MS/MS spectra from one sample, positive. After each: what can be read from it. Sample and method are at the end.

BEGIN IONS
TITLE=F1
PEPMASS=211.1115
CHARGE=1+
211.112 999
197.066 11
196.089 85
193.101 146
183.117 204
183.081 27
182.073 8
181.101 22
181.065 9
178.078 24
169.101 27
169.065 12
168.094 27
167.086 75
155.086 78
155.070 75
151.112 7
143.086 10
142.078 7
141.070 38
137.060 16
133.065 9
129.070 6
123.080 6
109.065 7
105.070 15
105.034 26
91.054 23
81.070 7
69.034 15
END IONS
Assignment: Composition C15H15O+; not identified further. Eluted at 15.8 min.

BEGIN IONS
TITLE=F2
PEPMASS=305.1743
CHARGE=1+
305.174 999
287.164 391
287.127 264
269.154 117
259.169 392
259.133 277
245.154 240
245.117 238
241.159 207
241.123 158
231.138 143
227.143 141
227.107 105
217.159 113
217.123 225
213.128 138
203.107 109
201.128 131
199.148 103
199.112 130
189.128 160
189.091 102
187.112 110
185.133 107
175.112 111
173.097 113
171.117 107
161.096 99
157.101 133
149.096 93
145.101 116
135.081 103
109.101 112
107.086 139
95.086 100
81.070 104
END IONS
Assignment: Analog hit: parthenolide | C=C1C(=O)OC2C1CCC(C)=CCCC1(C)OC21 | [M+H]+ | delta +56.0262 | +C3H4O. 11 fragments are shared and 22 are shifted. That gives C18H24O4 ([M+H]+). The link is tentative. Eluted at 15.5 min.

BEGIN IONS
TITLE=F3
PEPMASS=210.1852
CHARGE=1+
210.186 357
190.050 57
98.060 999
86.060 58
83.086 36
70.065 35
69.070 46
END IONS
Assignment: Composition C13H24NO+; not identified further. Likely class: Pyrrolidines. Eluted at 15.6 min.

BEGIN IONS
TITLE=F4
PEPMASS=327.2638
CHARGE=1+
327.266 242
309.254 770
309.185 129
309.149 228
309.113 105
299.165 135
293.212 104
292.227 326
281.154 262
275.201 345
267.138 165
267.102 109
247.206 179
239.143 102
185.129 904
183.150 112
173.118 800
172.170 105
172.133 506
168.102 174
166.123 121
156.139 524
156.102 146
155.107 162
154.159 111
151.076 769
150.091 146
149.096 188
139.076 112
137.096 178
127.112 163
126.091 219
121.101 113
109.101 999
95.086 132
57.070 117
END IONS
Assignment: Ion C18H35N2O3+, likely [M+H]+ of C18H34N2O3; structure open. Eluted at 15.3 min.

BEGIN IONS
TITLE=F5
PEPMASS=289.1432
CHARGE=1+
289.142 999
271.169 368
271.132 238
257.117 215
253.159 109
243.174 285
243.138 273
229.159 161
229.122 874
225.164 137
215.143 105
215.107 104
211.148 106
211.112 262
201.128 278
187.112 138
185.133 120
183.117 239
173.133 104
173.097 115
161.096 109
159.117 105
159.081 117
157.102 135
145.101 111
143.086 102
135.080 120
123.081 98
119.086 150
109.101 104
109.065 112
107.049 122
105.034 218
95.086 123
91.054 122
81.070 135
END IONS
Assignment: Composition C17H21O4+; not identified further. Eluted at 16.2 min.

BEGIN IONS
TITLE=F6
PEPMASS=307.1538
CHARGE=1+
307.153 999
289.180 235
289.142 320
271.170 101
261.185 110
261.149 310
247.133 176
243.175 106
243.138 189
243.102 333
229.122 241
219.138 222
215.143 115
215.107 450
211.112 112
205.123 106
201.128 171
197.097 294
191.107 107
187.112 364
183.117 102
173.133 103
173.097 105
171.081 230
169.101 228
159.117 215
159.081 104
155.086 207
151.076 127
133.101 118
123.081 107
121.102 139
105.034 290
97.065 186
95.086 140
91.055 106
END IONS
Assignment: Composition C17H23O5+; not identified further. Eluted at 16.0 min.

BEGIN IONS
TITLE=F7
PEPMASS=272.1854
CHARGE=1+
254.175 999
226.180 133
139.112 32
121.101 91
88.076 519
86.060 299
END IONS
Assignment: Ion C14H26NO4+, likely [M+H]+ of C14H25NO4; structure open. Likely class: Fatty Acyls. Eluted at 15.3 min.
Candidates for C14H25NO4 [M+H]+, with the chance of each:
0.16 O=C(O)CCCCCCCCC(=O)N1CCOCC1 (in silico)
0.84 other

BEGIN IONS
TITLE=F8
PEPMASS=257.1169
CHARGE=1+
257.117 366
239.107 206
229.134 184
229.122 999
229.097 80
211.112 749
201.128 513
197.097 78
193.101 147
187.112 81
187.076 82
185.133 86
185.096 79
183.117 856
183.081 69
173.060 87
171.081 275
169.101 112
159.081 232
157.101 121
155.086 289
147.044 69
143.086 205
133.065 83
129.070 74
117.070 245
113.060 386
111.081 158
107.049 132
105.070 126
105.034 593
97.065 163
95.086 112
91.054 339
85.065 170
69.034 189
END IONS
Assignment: Composition C16H17O3+; not identified further. Eluted at 15.8 min.

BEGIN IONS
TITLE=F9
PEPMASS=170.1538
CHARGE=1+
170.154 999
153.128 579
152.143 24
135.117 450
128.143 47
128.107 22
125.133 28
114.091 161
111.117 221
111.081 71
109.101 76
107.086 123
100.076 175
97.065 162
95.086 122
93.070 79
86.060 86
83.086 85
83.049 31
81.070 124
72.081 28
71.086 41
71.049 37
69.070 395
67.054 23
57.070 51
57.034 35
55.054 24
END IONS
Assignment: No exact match. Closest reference: 10-Hydroxydecanoic acid, O=C(O)CCCCCCCCCO ([M+H-H2O]+ 171.1380), shifted by -0.9840 (+HN -O). (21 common, 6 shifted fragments) That gives C10H20NO+. Reads as O replaced by NH (such as acid to amide). Treat the relationship as a lead only. Eluted at 15.3 min.

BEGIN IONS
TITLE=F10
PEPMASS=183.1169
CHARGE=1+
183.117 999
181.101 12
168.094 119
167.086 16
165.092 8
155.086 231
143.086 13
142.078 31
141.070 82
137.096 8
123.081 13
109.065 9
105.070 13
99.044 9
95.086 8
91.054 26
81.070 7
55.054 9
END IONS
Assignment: Composition C14H15+; not identified further. Co-elutes with F8, which gives this ion as a fragment: possibly formed in the source. Eluted at 15.9 min.

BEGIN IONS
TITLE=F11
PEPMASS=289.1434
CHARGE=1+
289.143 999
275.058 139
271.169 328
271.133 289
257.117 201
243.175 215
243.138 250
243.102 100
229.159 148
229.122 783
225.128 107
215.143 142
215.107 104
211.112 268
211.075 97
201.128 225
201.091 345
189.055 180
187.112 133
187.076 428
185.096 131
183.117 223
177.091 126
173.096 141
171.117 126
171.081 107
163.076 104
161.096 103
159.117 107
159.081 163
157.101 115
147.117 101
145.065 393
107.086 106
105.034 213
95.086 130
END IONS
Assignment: Composition C17H21O4+; not identified further. Eluted at 15.8 min.

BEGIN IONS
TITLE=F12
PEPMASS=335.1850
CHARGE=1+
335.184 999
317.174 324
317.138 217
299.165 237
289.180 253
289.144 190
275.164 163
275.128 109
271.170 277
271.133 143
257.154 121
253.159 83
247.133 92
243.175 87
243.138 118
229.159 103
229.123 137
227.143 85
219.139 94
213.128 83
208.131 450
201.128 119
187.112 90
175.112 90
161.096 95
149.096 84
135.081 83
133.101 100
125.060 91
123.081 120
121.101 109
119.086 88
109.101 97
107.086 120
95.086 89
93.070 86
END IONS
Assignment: Composition C19H27O5+; not identified further. Eluted at 15.7 min.

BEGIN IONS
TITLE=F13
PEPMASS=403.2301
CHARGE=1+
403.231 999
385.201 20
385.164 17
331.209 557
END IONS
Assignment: Ion C18H36NaO8+, likely [M+Na]+ of C18H36O8; structure open. Likely class: Carboxylic acids and derivatives. Eluted at 16.0 min.
Candidates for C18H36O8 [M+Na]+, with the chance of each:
0.27 CCC(C)COCCOCCOCCOCCOCCOCCC(=O)O
0.22 CCCCCOCCOCCOCCOCCOCCOCCC(=O)O
0.05 CC(O)COC(C)COC(C)COC(C)COC(C)COCCC(=O)O
0.46 other

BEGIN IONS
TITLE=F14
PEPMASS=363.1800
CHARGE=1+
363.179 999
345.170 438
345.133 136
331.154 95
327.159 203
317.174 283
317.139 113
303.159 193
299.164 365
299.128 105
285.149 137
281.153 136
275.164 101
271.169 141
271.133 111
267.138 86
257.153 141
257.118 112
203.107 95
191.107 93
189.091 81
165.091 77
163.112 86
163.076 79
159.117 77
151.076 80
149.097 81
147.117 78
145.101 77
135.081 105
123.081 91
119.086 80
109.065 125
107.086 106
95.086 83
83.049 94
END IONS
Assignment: Ion C20H27O6+, likely [M+H]+ of C20H26O6; structure open. Eluted at 15.3 min.

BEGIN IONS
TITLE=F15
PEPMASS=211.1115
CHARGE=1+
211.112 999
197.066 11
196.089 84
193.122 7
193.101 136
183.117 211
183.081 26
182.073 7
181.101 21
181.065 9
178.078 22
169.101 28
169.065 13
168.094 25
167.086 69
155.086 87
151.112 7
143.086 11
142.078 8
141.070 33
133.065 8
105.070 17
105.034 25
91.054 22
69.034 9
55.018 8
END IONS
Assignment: Composition C15H15O+; not identified further. Eluted at 16.2 min.

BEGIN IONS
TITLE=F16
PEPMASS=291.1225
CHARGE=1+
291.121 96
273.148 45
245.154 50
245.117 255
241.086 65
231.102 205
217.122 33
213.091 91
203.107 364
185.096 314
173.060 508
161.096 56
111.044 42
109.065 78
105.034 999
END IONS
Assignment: Ion C16H19O5+, likely [M+H]+ of C16H18O5; structure open. Eluted at 15.6 min.

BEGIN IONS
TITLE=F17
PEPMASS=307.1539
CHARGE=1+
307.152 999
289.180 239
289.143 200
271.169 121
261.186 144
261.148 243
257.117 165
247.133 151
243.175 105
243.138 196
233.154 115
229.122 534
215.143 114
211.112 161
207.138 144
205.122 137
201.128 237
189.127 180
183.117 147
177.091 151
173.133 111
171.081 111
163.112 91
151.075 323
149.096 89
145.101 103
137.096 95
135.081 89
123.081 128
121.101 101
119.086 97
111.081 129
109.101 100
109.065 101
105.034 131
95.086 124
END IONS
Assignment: Unknown. Eluted at 16.2 min.

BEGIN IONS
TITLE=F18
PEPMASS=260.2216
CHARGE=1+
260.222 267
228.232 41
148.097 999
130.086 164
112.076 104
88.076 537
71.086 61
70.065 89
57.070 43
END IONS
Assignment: Ion C14H30NO3+, likely [M+H]+ of C14H29NO3; structure open. Eluted at 15.9 min.

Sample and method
MS platform: Q Exactive HF
Sample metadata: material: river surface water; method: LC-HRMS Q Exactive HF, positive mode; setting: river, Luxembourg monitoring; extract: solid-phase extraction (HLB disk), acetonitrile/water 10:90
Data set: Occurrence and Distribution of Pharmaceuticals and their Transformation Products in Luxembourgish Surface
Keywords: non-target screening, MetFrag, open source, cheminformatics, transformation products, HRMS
